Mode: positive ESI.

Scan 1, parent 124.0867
strong (>30%): 42.033 [C2H4N+] 83.060 [C4H7N2+] 124.087 [C6H10N3+ (precursor)]
medium (5-30%): 69.044 [C3H5N2+] 84.081 [C5H10N+] 107.059 [C6H7N2+]
weak (<5%): 55.018
Annotation: The ion is C6H10N3+. Confidence 1.00. Elutes at 840 s.

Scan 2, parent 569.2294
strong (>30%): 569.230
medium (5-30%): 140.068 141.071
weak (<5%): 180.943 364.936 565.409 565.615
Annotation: Unassigned. Elutes at 841 s.

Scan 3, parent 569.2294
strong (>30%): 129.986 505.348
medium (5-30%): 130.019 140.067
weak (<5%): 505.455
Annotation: Not annotated. Elutes at 841 s.

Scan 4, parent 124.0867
strong (>30%): 42.033 [C2H4N+] 83.061 [C4H7N2+] 124.086 [C6H10N3+ (precursor)]
medium (5-30%): 53.037 64.927 66.034 [C4H4N+] 67.028 [C3H3N2+] 94.063 107.060 [C6H7N2+]
weak (<5%): 42.067
Annotation: The ion is C6H10N3+. Confidence 1.00. Elutes at 842 s.

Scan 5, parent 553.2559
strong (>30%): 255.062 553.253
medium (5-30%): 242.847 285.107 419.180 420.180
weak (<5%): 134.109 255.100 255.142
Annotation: Unassigned. Elutes at 842 s.

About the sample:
Organism or sample type: Aspergillus section Flavi
Acquired on: Agilent Quadrupole Time-of-Flight LC/MS
Material: agar culture plugs
Medium: Czapek yeast agar (CYA)
Extract: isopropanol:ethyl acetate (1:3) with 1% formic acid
Time: 7 days
Title: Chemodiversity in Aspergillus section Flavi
